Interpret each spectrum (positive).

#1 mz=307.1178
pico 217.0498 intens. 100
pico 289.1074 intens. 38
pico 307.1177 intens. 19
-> C16H19O6+; most likely C16H18O6 as [M+H]+. No structure assigned. tR 6.8 min.
Peaks: 307.1177 = C16H19O6+ (precursor) | 289.1074 = C16H17O5+ loss of H2O | 217.0498 = C12H9O4+ loss of C4H10O2

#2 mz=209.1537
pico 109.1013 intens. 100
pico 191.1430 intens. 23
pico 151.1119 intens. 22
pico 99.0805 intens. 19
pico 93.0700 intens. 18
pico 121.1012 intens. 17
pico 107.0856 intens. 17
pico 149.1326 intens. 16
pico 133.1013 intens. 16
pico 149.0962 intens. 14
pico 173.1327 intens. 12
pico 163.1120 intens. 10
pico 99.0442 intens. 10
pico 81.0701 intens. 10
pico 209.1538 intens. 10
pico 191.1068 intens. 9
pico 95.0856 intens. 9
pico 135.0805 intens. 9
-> Ion formula C13H21O2+; adduct and structure open. tR 6.8 min.
Peaks: 209.1538 = C13H21O2+ (precursor) | 191.1430 = C13H19O+ loss of H2O | 173.1327 = C13H17+ loss of 2 H2O | 163.1120 = C11H15O+ loss of C2H6O | 151.1119 = C10H15O+ loss of C3H6O | 149.1326 = C11H17+ loss of C2H4O2 | 149.0962 = C10H13O+ loss of C3H8O | 135.0805 = C9H11O+ loss of C4H10O | 133.1013 = C10H13+ loss of C3H8O2 | 121.1012 = C9H13+ loss of C4H8O2 | 109.1013 = C8H13+ | 107.0856 = C8H11+ | 99.0805 = C6H11O+ | 99.0442 = C5H7O2+ | 95.0856 = C7H11+ | 93.0700 = C7H9+ | 81.0701 = C6H9+

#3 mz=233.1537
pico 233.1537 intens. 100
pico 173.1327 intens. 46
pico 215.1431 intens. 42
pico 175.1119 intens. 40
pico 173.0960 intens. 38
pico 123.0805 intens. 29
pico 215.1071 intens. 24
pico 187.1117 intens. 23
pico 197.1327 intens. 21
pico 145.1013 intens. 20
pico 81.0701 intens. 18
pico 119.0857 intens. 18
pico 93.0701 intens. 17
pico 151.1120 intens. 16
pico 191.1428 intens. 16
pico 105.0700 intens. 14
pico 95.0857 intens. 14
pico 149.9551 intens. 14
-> Ion formula C15H21O2+; adduct and structure open. tR 6.8 min.
Peaks: 233.1537 = C15H21O2+ (precursor) | 215.1431 = C15H19O+ loss of H2O | 197.1327 = C15H17+ loss of 2 H2O | 191.1428 = C13H19O+ loss of C2H2O | 187.1117 = C13H15O+ loss of C2H6O | 175.1119 = C12H15O+ loss of C3H6O | 173.1327 = C13H17+ loss of C2H4O2 | 173.0960 = C12H13O+ loss of C3H8O | 151.1120 = C10H15O+ loss of C5H6O | 145.1013 = C11H13+ loss of C4H8O2 | 123.0805 = C8H11O+ | 119.0857 = C9H11+ | 105.0700 = C8H9+ | 95.0857 = C7H11+ | 93.0701 = C7H9+ | 81.0701 = C6H9+

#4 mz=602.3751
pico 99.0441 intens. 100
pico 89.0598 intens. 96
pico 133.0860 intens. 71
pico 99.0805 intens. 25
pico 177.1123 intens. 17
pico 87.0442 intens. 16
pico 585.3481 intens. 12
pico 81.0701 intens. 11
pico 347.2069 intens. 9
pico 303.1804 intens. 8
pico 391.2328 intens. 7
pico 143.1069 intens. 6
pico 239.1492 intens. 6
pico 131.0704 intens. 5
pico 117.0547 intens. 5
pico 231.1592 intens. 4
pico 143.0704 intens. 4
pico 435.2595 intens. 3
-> C27H56NO13+; most likely C27H52O13 as [M+NH4]+. No structure assigned. tR 6.8 min.
Peaks: 585.3481 = C27H53O13+ loss of NH3 | 303.1804 = C15H27O6+ | 239.1492 = C10H23O6+ | 177.1123 = C8H17O4+ | 143.1069 = C8H15O2+ | 133.0860 = C6H13O3+ | 131.0704 = C6H11O3+ | 117.0547 = C5H9O3+ | 99.0805 = C6H11O+ | 99.0441 = C5H7O2+ | 89.0598 = C4H9O2+ | 87.0442 = C4H7O2+ | 81.0701 = C6H9+

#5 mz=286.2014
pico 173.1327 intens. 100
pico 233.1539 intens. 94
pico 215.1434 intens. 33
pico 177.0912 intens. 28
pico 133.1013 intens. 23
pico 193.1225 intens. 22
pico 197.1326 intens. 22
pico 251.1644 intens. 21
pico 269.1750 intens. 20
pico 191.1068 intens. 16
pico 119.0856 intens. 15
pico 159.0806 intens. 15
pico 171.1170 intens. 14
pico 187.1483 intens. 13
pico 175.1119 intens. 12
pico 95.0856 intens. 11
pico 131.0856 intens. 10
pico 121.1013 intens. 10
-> Ion formula C15H28NO4+; adduct and structure open. tR 6.8 min.
Peaks: 269.1750 = C15H25O4+ loss of NH3 | 251.1644 = C15H23O3+ loss of H2O + NH3 | 233.1539 = C15H21O2+ loss of 2 H2O + NH3 | 215.1434 = C15H19O+ loss of H9NO3 | 197.1326 = C15H17+ loss of H11NO4 | 193.1225 = C12H17O2+ loss of C3H11NO2 | 191.1068 = C12H15O2+ loss of C3H13NO2 | 187.1483 = C14H19+ loss of CH9NO4 | 175.1119 = C12H15O+ | 173.1327 = C13H17+ | 171.1170 = C13H15+ | 133.1013 = C10H13+ | 131.0856 = C10H11+ | 121.1013 = C9H13+ | 119.0856 = C9H11+ | 95.0856 = C7H11+

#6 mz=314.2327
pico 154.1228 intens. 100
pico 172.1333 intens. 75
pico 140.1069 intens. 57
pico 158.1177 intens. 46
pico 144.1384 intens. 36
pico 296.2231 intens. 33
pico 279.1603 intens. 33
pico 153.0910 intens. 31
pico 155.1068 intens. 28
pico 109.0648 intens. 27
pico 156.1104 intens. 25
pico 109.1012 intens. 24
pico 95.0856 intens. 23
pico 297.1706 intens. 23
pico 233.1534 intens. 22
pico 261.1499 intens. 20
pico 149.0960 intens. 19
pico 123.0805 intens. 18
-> Ion formula C17H32NO4+; adduct and structure open. tR 6.8 min.
Peaks: 296.2231 = C17H30NO3+ loss of H2O | 233.1534 = C15H21O2+ loss of C2H11NO2 | 172.1333 = C9H18NO2+ | 158.1177 = C8H16NO2+ | 155.1068 = C9H15O2+ | 154.1228 = C9H16NO+ | 153.0910 = C9H13O2+ | 149.0960 = C10H13O+ | 144.1384 = C8H18NO+ | 140.1069 = C8H14NO+ | 123.0805 = C8H11O+ | 109.1012 = C8H13+ | 109.0648 = C7H9O+ | 95.0856 = C7H11+

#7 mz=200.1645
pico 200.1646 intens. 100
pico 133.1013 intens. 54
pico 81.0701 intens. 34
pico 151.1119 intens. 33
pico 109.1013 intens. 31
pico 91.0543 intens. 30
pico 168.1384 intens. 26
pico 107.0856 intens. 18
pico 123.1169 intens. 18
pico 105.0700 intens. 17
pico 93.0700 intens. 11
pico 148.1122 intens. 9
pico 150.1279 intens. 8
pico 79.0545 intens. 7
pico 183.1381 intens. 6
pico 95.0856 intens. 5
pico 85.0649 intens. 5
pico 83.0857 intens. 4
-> Ion formula C11H22NO2+; adduct and structure open. tR 6.8 min.
Peaks: 200.1646 = C11H22NO2+ (precursor) | 183.1381 = C11H19O2+ loss of NH3 | 168.1384 = C10H18NO+ loss of CH4O | 151.1119 = C10H15O+ loss of CH7NO | 150.1279 = C10H16N+ loss of CH6O2 | 148.1122 = C10H14N+ loss of CH8O2 | 133.1013 = C10H13+ loss of CH9NO2 | 123.1169 = C9H15+ loss of C2H7NO2 | 109.1013 = C8H13+ loss of C3H9NO2 | 107.0856 = C8H11+ loss of C3H11NO2 | 105.0700 = C8H9+ loss of C3H13NO2 | 95.0856 = C7H11+ | 93.0700 = C7H9+ | 91.0543 = C7H7+ | 85.0649 = C5H9O+ | 83.0857 = C6H11+ | 81.0701 = C6H9+ | 79.0545 = C6H7+

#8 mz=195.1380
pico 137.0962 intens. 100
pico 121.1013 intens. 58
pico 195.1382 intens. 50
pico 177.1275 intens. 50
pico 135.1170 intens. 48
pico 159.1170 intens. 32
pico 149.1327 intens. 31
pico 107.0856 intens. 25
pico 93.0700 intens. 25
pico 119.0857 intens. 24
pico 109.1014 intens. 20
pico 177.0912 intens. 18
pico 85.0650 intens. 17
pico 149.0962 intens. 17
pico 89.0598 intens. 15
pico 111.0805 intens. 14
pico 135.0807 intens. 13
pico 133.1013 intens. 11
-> Ion formula C12H19O2+; adduct and structure open. tR 6.8 min.
Peaks: 195.1382 = C12H19O2+ (precursor) | 177.1275 = C12H17O+ loss of H2O | 159.1170 = C12H15+ loss of 2 H2O | 149.1327 = C11H17+ loss of CH2O2 | 149.0962 = C10H13O+ loss of C2H6O | 137.0962 = C9H13O+ loss of C3H6O | 135.1170 = C10H15+ loss of C2H4O2 | 135.0807 = C9H11O+ loss of C3H8O | 133.1013 = C10H13+ loss of C2H6O2 | 121.1013 = C9H13+ loss of C3H6O2 | 119.0857 = C9H11+ loss of C3H8O2 | 111.0805 = C7H11O+ loss of C5H8O | 109.1014 = C8H13+ loss of C4H6O2 | 107.0856 = C8H11+ loss of C4H8O2 | 93.0700 = C7H9+ | 85.0650 = C5H9O+

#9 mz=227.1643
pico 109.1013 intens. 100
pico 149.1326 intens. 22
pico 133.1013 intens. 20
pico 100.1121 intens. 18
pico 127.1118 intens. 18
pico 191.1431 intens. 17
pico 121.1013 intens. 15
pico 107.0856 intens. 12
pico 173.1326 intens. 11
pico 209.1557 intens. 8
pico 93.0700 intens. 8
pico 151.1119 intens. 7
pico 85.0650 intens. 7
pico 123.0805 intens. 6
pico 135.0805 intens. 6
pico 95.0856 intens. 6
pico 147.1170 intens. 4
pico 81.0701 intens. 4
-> C13H23O3+; most likely C13H22O3 as [M+H]+. No structure assigned. tR 6.8 min.
Peaks: 191.1431 = C13H19O+ loss of 2 H2O | 173.1326 = C13H17+ loss of 3 H2O | 151.1119 = C10H15O+ loss of C3H8O2 | 149.1326 = C11H17+ loss of C2H6O3 | 147.1170 = C11H15+ loss of C2H8O3 | 133.1013 = C10H13+ loss of C3H10O3 | 127.1118 = C8H15O+ | 123.0805 = C8H11O+ | 121.1013 = C9H13+ | 109.1013 = C8H13+ | 107.0856 = C8H11+ | 95.0856 = C7H11+ | 93.0700 = C7H9+ | 85.0650 = C5H9O+ | 81.0701 = C6H9+

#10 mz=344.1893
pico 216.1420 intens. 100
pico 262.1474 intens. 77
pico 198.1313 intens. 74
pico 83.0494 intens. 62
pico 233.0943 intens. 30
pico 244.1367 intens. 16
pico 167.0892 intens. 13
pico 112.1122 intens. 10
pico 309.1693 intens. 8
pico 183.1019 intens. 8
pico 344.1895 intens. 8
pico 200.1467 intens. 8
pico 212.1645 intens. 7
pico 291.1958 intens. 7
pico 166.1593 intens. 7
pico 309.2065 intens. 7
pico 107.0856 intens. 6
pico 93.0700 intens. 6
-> C17H30NO4S+; most likely C17H29NO4S as [M+H]+. No structure assigned. tR 6.8 min.
Peaks: 344.1895 = C17H30NO4S+ (precursor) | 262.1474 = C12H24NO3S+ loss of C5H6O | 244.1367 = C12H22NO2S+ | 216.1420 = C11H22NOS+ | 212.1645 = C12H22NO2+ | 200.1467 = C11H22NS+ | 198.1313 = C11H20NS+ | 183.1019 = C10H15O3+ | 167.0892 = C10H15S+ | 166.1593 = C11H20N+ | 112.1122 = C7H14N+ | 107.0856 = C8H11+ | 93.0700 = C7H9+ | 83.0494 = C5H7O+

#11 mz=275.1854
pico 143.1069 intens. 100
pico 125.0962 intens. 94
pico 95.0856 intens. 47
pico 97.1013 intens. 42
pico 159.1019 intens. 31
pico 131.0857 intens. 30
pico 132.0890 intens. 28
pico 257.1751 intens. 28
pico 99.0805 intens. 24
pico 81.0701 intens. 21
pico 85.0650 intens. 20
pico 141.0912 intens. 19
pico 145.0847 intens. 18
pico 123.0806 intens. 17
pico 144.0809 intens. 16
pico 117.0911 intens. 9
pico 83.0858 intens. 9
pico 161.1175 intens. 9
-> C14H27O5+; most likely C14H26O5 as [M+H]+. No structure assigned. tR 6.8 min.
Peaks: 257.1751 = C14H25O4+ loss of H2O | 161.1175 = C8H17O3+ | 159.1019 = C8H15O3+ | 143.1069 = C8H15O2+ | 141.0912 = C8H13O2+ | 131.0857 = C10H11+ | 125.0962 = C8H13O+ | 123.0806 = C8H11O+ | 117.0911 = C6H13O2+ | 99.0805 = C6H11O+ | 97.1013 = C7H13+ | 95.0856 = C7H11+ | 85.0650 = C5H9O+ | 83.0858 = C6H11+ | 81.0701 = C6H9+

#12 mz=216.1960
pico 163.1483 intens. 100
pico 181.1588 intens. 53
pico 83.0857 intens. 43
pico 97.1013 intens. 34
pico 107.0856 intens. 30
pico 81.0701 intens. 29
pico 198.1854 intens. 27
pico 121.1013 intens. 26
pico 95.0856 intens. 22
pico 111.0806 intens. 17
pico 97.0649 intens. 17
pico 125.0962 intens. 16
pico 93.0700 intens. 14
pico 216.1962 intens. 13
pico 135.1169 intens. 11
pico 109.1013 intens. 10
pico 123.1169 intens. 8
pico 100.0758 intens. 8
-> Ion formula C12H26NO2+; adduct and structure open. tR 6.9 min.
Peaks: 216.1962 = C12H26NO2+ (precursor) | 198.1854 = C12H24NO+ loss of H2O | 181.1588 = C12H21O+ loss of H2O + NH3 | 163.1483 = C12H19+ loss of 2 H2O + NH3 | 135.1169 = C10H15+ loss of C2H11NO2 | 123.1169 = C9H15+ loss of C3H11NO2 | 121.1013 = C9H13+ loss of C3H13NO2 | 111.0806 = C7H11O+ | 109.1013 = C8H13+ | 107.0856 = C8H11+ | 100.0758 = C5H10NO+ | 97.1013 = C7H13+ | 97.0649 = C6H9O+ | 95.0856 = C7H11+ | 93.0700 = C7H9+ | 83.0857 = C6H11+ | 81.0701 = C6H9+

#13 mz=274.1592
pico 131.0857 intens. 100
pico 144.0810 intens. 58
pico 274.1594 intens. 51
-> C20H20N+; most likely C20H19N as [M+H]+. No structure assigned. tR 6.9 min.
Peaks: 274.1594 = C20H20N+ (precursor) | 144.0810 = C10H10N+ | 131.0857 = C10H11+

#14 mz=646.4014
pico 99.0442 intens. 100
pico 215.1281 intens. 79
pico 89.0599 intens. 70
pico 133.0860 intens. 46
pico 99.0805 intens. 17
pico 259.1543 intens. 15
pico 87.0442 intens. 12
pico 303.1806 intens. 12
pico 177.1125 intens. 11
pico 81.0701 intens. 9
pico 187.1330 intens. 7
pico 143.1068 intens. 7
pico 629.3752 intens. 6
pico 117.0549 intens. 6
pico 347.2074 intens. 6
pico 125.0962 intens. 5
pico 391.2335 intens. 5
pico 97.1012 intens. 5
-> C29H60NO14+; most likely C29H56O14 as [M+NH4]+. No structure assigned. tR 6.9 min.
Chance of each structure for C29H56O14 [M+NH4]+: C#CCOCCOCCOCCOCCOCCOCCOCCOCCOCCOCCOCCOCCOCCO: 21% | other: 79%
Peaks: 629.3752 = C29H57O14+ loss of NH3 | 347.2074 = C17H31O7+ | 303.1806 = C15H27O6+ | 259.1543 = C13H23O5+ | 215.1281 = C11H19O4+ | 187.1330 = C10H19O3+ | 177.1125 = C8H17O4+ | 143.1068 = C8H15O2+ | 133.0860 = C6H13O3+ | 125.0962 = C8H13O+ | 117.0549 = C5H9O3+ | 99.0805 = C6H11O+ | 99.0442 = C5H7O2+ | 97.1012 = C7H13+ | 89.0599 = C4H9O2+ | 87.0442 = C4H7O2+ | 81.0701 = C6H9+

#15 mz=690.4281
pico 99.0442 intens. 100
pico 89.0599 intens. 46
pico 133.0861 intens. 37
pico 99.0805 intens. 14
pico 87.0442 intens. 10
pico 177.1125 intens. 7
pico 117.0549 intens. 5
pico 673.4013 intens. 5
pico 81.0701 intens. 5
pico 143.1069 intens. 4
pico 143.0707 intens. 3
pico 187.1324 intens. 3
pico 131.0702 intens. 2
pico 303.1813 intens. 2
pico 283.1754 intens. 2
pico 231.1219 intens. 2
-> C31H64NO15+; most likely C31H60O15 as [M+NH4]+. No structure assigned. Likely class: Organooxygen compounds. tR 6.9 min.
Chance of each structure for C31H60O15 [M+NH4]+: C#CCOCCOCCOCCOCCOCCOCCOCCOCCOCCOCCOCCOCCOCCOCCO: 19% | C=CC(=O)OCCOCCOCCOCCOCCOCCOCCOCCOCCOCCOCCOCCOCCOCC: 6% | other: 75%
Peaks: 673.4013 = C31H61O15+ loss of NH3 | 177.1125 = C8H17O4+ | 133.0861 = C6H13O3+ | 117.0549 = C5H9O3+ | 99.0805 = C6H11O+ | 99.0442 = C5H7O2+ | 89.0599 = C4H9O2+ | 87.0442 = C4H7O2+ | 81.0701 = C6H9+

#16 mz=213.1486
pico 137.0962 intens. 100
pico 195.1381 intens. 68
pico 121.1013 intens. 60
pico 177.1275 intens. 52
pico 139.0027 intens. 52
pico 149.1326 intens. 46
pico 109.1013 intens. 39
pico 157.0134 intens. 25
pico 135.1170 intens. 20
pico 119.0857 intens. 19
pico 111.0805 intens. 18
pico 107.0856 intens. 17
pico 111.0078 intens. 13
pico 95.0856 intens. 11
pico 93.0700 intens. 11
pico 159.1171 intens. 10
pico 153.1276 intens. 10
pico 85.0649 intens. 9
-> C12H21O3+; most likely C12H20O3 as [M+H]+. No structure assigned. tR 6.9 min.
Peaks: 195.1381 = C12H19O2+ loss of H2O | 177.1275 = C12H17O+ loss of 2 H2O | 159.1171 = C12H15+ loss of 3 H2O | 153.1276 = C10H17O+ loss of C2H4O2 | 149.1326 = C11H17+ loss of CH2O2 + H2O | 137.0962 = C9H13O+ loss of C3H8O2 | 135.1170 = C10H15+ loss of C2H6O3 | 121.1013 = C9H13+ loss of C3H8O3 | 119.0857 = C9H11+ loss of C3H10O3 | 111.0805 = C7H11O+ | 109.1013 = C8H13+ | 107.0856 = C8H11+ | 95.0856 = C7H11+ | 93.0700 = C7H9+ | 85.0649 = C5H9O+

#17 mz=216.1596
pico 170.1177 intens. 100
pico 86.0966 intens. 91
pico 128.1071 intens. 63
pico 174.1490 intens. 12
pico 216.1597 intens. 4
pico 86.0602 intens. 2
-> C11H21NO3, seen as [M+H]+; assigned to Ethyl 3-(N-butylacetamido)propionate, CCCCN(CCC(=O)OCC)C(C)=O. Likely class: Carboxylic acids and derivatives. tR 7.0 min.
Chance of each structure for C11H21NO3 [M+H]+: Ethyl 3-(N-butylacetamido)propionate, CCCCN(CCC(=O)OCC)C(C)=O: 96% | other: 4%
Peaks: 216.1597 = C11H22NO3+ (precursor) | 174.1490 = C9H20NO2+ loss of C2H2O | 170.1177 = C9H16NO2+ loss of C2H6O | 128.1071 = C7H14NO+ from *CN(CCCC)C(C)=O | 86.0966 = C5H12N+

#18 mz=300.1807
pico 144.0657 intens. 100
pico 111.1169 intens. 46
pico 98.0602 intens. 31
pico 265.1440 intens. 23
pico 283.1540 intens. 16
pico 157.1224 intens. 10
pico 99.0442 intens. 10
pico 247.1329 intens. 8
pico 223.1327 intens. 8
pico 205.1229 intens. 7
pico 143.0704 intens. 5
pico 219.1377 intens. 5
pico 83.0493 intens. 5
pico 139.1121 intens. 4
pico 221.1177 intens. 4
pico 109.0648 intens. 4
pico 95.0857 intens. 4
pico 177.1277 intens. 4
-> Ion formula C15H26NO5+; adduct and structure open. Likely class: Carboxylic acids and derivatives. tR 7.0 min.
Peaks: 283.1540 = C15H23O5+ loss of NH3 | 265.1440 = C15H21O4+ loss of H2O + NH3 | 247.1329 = C15H19O3+ loss of 2 H2O + NH3 | 223.1327 = C13H19O3+ loss of C2H7NO2 | 221.1177 = C13H17O3+ loss of C2H9NO2 | 219.1377 = C14H19O2+ loss of CH7NO3 | 205.1229 = C13H17O2+ loss of C2H9NO3 | 157.1224 = C9H17O2+ | 144.0657 = C6H10NO3+ | 143.0704 = C7H11O3+ | 139.1121 = C9H15O+ | 111.1169 = C8H15+ | 109.0648 = C7H9O+ | 99.0442 = C5H7O2+ | 98.0602 = C5H8NO+ | 83.0493 = C5H7O+

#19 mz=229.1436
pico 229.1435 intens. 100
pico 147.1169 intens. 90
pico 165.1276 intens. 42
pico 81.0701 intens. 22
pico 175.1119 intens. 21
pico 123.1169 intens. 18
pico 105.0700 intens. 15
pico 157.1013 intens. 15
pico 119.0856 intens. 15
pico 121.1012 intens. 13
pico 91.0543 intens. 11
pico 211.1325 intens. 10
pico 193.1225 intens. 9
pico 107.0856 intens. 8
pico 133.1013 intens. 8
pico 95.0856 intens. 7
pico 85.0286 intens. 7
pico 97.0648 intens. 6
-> C12H20O4, [M+H]+: FA 12:2;O2 or an isomer (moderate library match). (fatty acid). tR 7.0 min.
Peaks: 229.1435 = C12H21O4+ (precursor) | 193.1225 = C12H17O2+ loss of 2 H2O | 175.1119 = C12H15O+ loss of 3 H2O | 165.1276 = C11H17O+ loss of CH2O2 + H2O | 157.1013 = C12H13+ loss of H8O4 | 147.1169 = C11H15+ loss of CH6O4 | 133.1013 = C10H13+ loss of C2H8O4 | 123.1169 = C9H15+ | 121.1012 = C9H13+ | 119.0856 = C9H11+ | 107.0856 = C8H11+ | 105.0700 = C8H9+ | 97.0648 = C6H9O+ | 95.0856 = C7H11+ | 91.0543 = C7H7+ | 81.0701 = C6H9+

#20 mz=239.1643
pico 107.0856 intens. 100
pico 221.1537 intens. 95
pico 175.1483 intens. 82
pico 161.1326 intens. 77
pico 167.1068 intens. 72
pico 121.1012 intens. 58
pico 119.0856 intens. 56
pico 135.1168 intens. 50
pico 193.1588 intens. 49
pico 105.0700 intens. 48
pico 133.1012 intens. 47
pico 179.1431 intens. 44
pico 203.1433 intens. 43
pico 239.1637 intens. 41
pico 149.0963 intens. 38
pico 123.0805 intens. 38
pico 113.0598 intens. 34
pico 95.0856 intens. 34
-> C14H23O3+; most likely C14H22O3 as [M+H]+. No structure assigned. tR 7.0 min.
Peaks: 239.1637 = C14H23O3+ (precursor) | 221.1537 = C14H21O2+ loss of H2O | 203.1433 = C14H19O+ loss of 2 H2O | 193.1588 = C13H21O+ loss of CH2O2 | 179.1431 = C12H19O+ loss of C2H4O2 | 175.1483 = C13H19+ loss of CH2O2 + H2O | 167.1068 = C10H15O2+ loss of C4H8O | 161.1326 = C12H17+ loss of C2H6O3 | 149.0963 = C10H13O+ loss of C4H10O2 | 135.1168 = C10H15+ | 133.1012 = C10H13+ | 123.0805 = C8H11O+ | 121.1012 = C9H13+ | 119.0856 = C9H11+ | 113.0598 = C6H9O2+ | 107.0856 = C8H11+ | 105.0700 = C8H9+ | 95.0856 = C7H11+

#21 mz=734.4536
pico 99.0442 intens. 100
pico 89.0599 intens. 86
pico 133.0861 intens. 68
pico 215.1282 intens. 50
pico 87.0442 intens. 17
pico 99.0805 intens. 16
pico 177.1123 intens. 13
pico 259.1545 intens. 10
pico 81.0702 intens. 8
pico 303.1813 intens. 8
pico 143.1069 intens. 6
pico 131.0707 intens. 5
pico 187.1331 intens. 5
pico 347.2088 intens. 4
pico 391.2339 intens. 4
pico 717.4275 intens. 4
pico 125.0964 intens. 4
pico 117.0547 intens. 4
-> C33H68NO16+; most likely C33H64O16 as [M+NH4]+. No structure assigned. tR 7.0 min.
Peaks: 717.4275 = C33H65O16+ loss of NH3 | 391.2339 = C19H35O8+ | 303.1813 = C15H27O6+ | 259.1545 = C13H23O5+ | 215.1282 = C11H19O4+ | 187.1331 = C10H19O3+ | 177.1123 = C8H17O4+ | 143.1069 = C8H15O2+ | 133.0861 = C6H13O3+ | 131.0707 = C6H11O3+ | 99.0805 = C6H11O+ | 99.0442 = C5H7O2+ | 89.0599 = C4H9O2+ | 87.0442 = C4H7O2+ | 81.0702 = C6H9+

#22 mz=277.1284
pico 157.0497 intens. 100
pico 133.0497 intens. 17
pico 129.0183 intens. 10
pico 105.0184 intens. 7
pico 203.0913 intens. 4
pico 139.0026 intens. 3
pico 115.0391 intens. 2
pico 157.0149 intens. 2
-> Level 2: Triethyl citrate | C12H20O7 | [M+H]+ | CCOC(=O)CC(O)(CC(=O)OCC)C(=O)OCC A positional isomer or stereoisomer could give the same spectrum. Belongs to Carboxylic acids and derivatives. tR 7.1 min.
Peaks: 203.0913 = C9H15O5+ loss of C3H6O2 | 157.0497 = C7H9O4+ | 133.0497 = C5H9O4+ | 129.0183 = C5H5O4+ | 115.0391 = C5H7O3+ | 105.0184 = C3H5O4+

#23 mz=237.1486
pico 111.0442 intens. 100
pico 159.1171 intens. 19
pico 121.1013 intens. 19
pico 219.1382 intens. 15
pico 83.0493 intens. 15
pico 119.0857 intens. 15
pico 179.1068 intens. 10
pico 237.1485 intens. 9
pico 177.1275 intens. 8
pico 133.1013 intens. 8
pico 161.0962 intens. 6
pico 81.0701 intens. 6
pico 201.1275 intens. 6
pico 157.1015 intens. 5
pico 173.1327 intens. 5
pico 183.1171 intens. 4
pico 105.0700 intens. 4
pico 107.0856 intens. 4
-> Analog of 7-methylidene-10-oxo-4-propan-2-ylundec-5-enoic acid (C=C(C=CC(CCC(=O)O)C(C)C)CCC(C)=O); mass difference -16.0313, -CH4. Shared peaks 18, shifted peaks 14. Likely C14H20O3, observed as [M+H]+. The scaffold is a hypothesis. tR 7.1 min.
Peaks: 237.1485 = C14H21O3+ (precursor) | 219.1382 = C14H19O2+ loss of H2O | 201.1275 = C14H17O+ loss of 2 H2O | 183.1171 = C14H15+ loss of 3 H2O | 179.1068 = C11H15O2+ loss of C3H6O | 177.1275 = C12H17O+ loss of C2H4O2 | 173.1327 = C13H17+ loss of CH2O2 + H2O | 161.0962 = C11H13O+ loss of C3H8O2 | 159.1171 = C12H15+ loss of C2H6O3 | 157.1015 = C12H13+ loss of C2H8O3 | 133.1013 = C10H13+ | 121.1013 = C9H13+ | 119.0857 = C9H11+ | 111.0442 = C6H7O2+ | 107.0856 = C8H11+ | 105.0700 = C8H9+ | 81.0701 = C6H9+

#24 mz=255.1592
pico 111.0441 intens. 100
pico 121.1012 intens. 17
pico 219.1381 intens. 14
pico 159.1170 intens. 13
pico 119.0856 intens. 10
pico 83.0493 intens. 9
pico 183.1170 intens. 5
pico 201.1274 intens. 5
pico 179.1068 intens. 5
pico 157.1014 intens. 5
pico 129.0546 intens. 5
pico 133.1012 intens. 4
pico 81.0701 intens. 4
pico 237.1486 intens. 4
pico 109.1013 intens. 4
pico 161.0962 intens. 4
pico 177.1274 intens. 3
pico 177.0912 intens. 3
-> Ion formula C14H23O4+; adduct and structure open. tR 7.1 min.
Peaks: 237.1486 = C14H21O3+ loss of H2O | 219.1381 = C14H19O2+ loss of 2 H2O | 201.1274 = C14H17O+ loss of 3 H2O | 183.1170 = C14H15+ loss of H8O4 | 179.1068 = C11H15O2+ loss of C3H8O2 | 159.1170 = C12H15+ loss of C2H8O4 | 157.1014 = C12H13+ loss of C2H10O4 | 133.1012 = C10H13+ | 129.0546 = C6H9O3+ | 121.1012 = C9H13+ | 119.0856 = C9H11+ | 111.0441 = C6H7O2+ | 83.0493 = C5H7O+ | 81.0701 = C6H9+

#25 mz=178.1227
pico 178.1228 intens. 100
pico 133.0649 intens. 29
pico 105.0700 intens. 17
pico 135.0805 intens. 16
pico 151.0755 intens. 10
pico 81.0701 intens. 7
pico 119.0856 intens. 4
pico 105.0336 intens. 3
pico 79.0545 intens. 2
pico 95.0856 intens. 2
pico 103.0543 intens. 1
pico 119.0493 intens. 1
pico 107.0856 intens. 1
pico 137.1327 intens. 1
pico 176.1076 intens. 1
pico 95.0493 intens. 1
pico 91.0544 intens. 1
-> Ion formula C11H16NO+; adduct and structure open. tR 7.1 min.
Peaks: 178.1228 = C11H16NO+ (precursor) | 135.0805 = C9H11O+ loss of C2H5N | 133.0649 = C9H9O+ loss of C2H7N | 119.0856 = C9H11+ loss of C2H5NO | 119.0493 = C8H7O+ loss of C3H9N | 107.0856 = C8H11+ loss of C3H5NO | 105.0700 = C8H9+ loss of C3H7NO | 105.0336 = C7H5O+ loss of C4H11N | 103.0543 = C8H7+ loss of C3H9NO | 95.0856 = C7H11+ loss of C4H5NO | 81.0701 = C6H9+ loss of C5H7NO | 79.0545 = C6H7+ loss of C5H9NO

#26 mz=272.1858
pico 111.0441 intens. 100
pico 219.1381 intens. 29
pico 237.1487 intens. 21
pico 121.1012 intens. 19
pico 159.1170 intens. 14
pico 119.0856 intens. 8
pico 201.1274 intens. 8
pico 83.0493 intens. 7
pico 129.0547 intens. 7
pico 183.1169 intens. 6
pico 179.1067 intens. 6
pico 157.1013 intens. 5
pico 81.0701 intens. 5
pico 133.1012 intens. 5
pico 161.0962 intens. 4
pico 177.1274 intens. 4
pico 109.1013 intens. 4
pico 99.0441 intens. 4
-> Ion formula C14H26NO4+; adduct and structure open. tR 7.1 min.
Peaks: 237.1487 = C14H21O3+ loss of H2O + NH3 | 219.1381 = C14H19O2+ loss of 2 H2O + NH3 | 201.1274 = C14H17O+ loss of H9NO3 | 183.1169 = C14H15+ loss of H11NO4 | 179.1067 = C11H15O2+ loss of C3H11NO2 | 177.1274 = C12H17O+ loss of C2H9NO3 | 161.0962 = C11H13O+ | 159.1170 = C12H15+ | 157.1013 = C12H13+ | 133.1012 = C10H13+ | 129.0547 = C6H9O3+ | 121.1012 = C9H13+ | 119.0856 = C9H11+ | 111.0441 = C6H7O2+ | 109.1013 = C8H13+ | 83.0493 = C5H7O+ | 81.0701 = C6H9+

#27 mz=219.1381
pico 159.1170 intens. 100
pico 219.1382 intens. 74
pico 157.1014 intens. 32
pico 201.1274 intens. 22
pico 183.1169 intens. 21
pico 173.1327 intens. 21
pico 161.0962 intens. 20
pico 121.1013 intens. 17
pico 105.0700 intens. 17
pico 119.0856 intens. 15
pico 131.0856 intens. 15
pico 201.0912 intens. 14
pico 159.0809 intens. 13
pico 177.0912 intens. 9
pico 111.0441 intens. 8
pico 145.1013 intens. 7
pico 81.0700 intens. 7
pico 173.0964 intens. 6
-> Ion formula C14H19O2+; adduct and structure open. tR 7.1 min.
Peaks: 219.1382 = C14H19O2+ (precursor) | 201.1274 = C14H17O+ loss of H2O | 183.1169 = C14H15+ loss of 2 H2O | 177.0912 = C11H13O2+ loss of C3H6 | 173.1327 = C13H17+ loss of CH2O2 | 173.0964 = C12H13O+ loss of C2H6O | 161.0962 = C11H13O+ loss of C3H6O | 159.1170 = C12H15+ loss of C2H4O2 | 159.0809 = C11H11O+ loss of C3H8O | 157.1014 = C12H13+ loss of C2H6O2 | 145.1013 = C11H13+ loss of C3H6O2 | 131.0856 = C10H11+ loss of C4H8O2 | 121.1013 = C9H13+ loss of C5H6O2 | 119.0856 = C9H11+ | 111.0441 = C6H7O2+ | 105.0700 = C8H9+ | 81.0700 = C6H9+

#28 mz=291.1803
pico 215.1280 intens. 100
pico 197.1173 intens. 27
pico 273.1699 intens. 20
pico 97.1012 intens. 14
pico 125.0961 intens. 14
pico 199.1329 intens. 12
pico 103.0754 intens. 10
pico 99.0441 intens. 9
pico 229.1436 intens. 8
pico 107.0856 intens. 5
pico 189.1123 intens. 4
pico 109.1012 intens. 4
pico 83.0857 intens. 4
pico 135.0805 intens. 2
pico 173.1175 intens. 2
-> C14H27O6+; most likely C14H26O6 as [M+H]+. No structure assigned. tR 7.1 min.
Chance of each structure for C14H26O6 [M+H]+: O=C(CCCCCCCC(=O)OCCCO)OCCO (in silico): 10% | COCCOCCOC(=O)CCCCCCCC(=O)O (in silico): 5% | other: 85%
Peaks: 273.1699 = C14H25O5+ loss of H2O | 229.1436 = C12H21O4+ loss of C2H6O2 | 215.1280 = C11H19O4+ loss of C3H8O2 | 199.1329 = C11H19O3+ loss of C3H8O3 | 197.1173 = C11H17O3+ loss of C3H10O3 | 189.1123 = C9H17O4+ | 125.0961 = C8H13O+ | 107.0856 = C8H11+ | 103.0754 = C5H11O2+ | 99.0441 = C5H7O2+ | 97.1012 = C7H13+

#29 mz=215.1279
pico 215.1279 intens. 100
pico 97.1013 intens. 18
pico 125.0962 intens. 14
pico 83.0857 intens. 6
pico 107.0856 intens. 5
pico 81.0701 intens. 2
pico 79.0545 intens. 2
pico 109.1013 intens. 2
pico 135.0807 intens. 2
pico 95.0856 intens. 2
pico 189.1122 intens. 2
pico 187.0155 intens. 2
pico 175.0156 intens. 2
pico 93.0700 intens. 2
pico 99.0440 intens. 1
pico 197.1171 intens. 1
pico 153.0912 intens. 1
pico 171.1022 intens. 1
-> Level 3: related to the [M+H]+ ion of Azelaic acid, O=C(O)CCCCCCCC(=O)O, with +C2H2 (+26.0157 Da). 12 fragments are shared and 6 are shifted. Ion C11H19O4+, neutral C11H18O4. Probably C2H2 more (two carbons and a double bond); the site is not known. Treat the relationship as a lead only. Possibly an in-source product of scan 28. tR 7.1 min.
Peaks: 215.1279 = C11H19O4+ (precursor) | 197.1171 = C11H17O3+ loss of H2O | 189.1122 = C9H17O4+ loss of C2H2 | 171.1022 = C9H15O3+ loss of C2H4O | 153.0912 = C9H13O2+ loss of C2H6O2 | 135.0807 = C9H11O+ loss of C2H8O3 | 125.0962 = C8H13O+ loss of C3H6O3 | 109.1013 = C8H13+ | 107.0856 = C8H11+ | 99.0440 = C5H7O2+ | 97.1013 = C7H13+ | 95.0856 = C7H11+ | 93.0700 = C7H9+ | 83.0857 = C6H11+ | 81.0701 = C6H9+ | 79.0545 = C6H7+

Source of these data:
Source given for the study: environmental samples
Mass spectrometer: Q Exactive
Study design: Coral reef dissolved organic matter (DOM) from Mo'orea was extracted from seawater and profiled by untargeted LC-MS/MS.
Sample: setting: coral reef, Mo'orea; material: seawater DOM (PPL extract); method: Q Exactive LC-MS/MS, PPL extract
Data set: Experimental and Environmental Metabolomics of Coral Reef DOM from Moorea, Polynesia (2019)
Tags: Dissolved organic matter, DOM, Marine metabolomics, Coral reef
